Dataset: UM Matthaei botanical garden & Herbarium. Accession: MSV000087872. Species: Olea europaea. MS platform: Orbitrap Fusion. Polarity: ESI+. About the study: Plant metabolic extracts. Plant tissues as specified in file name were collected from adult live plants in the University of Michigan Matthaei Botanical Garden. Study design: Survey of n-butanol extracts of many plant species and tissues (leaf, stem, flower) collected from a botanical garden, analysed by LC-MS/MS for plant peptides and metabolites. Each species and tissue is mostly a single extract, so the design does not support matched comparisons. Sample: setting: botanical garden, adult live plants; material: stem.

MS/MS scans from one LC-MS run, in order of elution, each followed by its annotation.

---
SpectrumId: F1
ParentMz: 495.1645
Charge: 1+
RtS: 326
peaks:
- [133.065, 67, "C9H9O+"]
- [135.044, 32]
- [137.060, 122, "C8H9O2+"]
- [139.039, 48, "C7H7O3+"]
- [151.039, 53, "C8H7O3+"]
- [165.054, 999, "C9H9O3+"]
- [253.086, 47, "C16H13O3+"]
- [256.072, 33]
- [257.080, 162, "C15H13O4+"]
- [271.096, 408, "C16H15O4+"]
- [273.075, 47, "C15H13O5+"]
- [286.083, 77]
- [421.127, 501, "C24H21O7+ loss of C3H6O2"]
- [435.145, 39]
- [453.154, 249, "C25H25O8+ loss of C2H2O"]
Interpretation: Ion formula probably C27H27O9+.

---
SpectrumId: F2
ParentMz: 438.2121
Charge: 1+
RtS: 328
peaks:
- [87.044, 541, "C4H7O2+"]
- [178.050, 338, "C9H8NO3+"]
- [194.044, 96, "C9H8NO4+"]
- [196.060, 203, "C9H10NO4+"]
- [236.091, 48, "C12H14NO4+"]
- [250.107, 57, "C13H16NO4+"]
- [252.122, 198, "C13H18NO4+"]
- [264.086, 48, "C13H14NO5+"]
- [267.073, 131, "C12H13NO6+•"]
- [280.081, 55, "C13H14NO6+"]
- [281.089, 38]
- [282.096, 162, "C13H16NO6+"]
- [292.154, 83, "C16H22NO4+"]
- [308.185, 130, "C17H26NO4+"]
- [320.149, 214, "C17H22NO5+"]
- [336.143, 999, "C17H22NO6+"]
- [337.151, 174, "C17H23NO6+•"]
- [338.159, 534, "C17H24NO6+"]
- [364.138, 220, "C18H22NO7+ loss of C4H10O"]
- [394.222, 950, "C21H32NO6+ loss of CO2"]
- [438.211, 429, "C22H32NO8+ precursor"]
Interpretation: Ion formula probably C22H32NO8+.

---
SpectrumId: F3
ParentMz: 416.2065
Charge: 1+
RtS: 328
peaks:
- [119.049, 31, "C8H7O+"]
- [123.044, 61, "C7H7O2+"]
- [147.044, 66, "C9H7O2+"]
- [165.054, 111, "C9H9O3+"]
- [178.086, 118, "C10H12NO2+"]
- [180.102, 42, "C10H14NO2+"]
- [200.048, 15]
- [201.794, 17]
- [252.159, 419, "C14H22NO3+"]
- [280.305, 14]
- [342.133, 55, "C19H20NO5+ loss of C4H10O"]
- [344.148, 43, "C19H22NO5+ loss of C4H8O"]
- [416.206, 999, "C23H30NO6+ precursor"]
Interpretation: Ion formula probably C23H30NO6+.

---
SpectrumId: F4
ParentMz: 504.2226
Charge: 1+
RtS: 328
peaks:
- [137.060, 65, "C8H9O2+"]
- [236.091, 96, "C12H14NO4+"]
- [250.107, 156, "C13H16NO4+"]
- [276.086, 75, "C14H14NO5+"]
- [294.097, 999, "C14H16NO6+"]
- [430.148, 61, "C22H24NO8+ loss of C4H10O"]
- [504.222, 912, "C26H34NO9+ precursor"]
Interpretation: Precursor ion composition C26H34NO9+; no structure assigned.

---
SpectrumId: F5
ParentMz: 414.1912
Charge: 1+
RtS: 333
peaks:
- [105.070, 999, "C8H9+"]
- [285.099, 64]
- [296.128, 37]
- [312.122, 80, "C18H18NO4+"]
- [313.130, 79]
- [314.138, 354, "C18H20NO4+"]
- [338.175, 58, "C21H24NO3+ loss of C2H4O3"]
- [354.169, 558, "C21H24NO4+ loss of C2H4O2"]
- [370.201, 653, "C22H28NO4+ loss of CO2"]
- [382.164, 97, "C22H24NO5+ loss of CH4O"]
- [414.190, 399, "C23H28NO6+ precursor"]
Interpretation: The ion is C23H28NO6+.
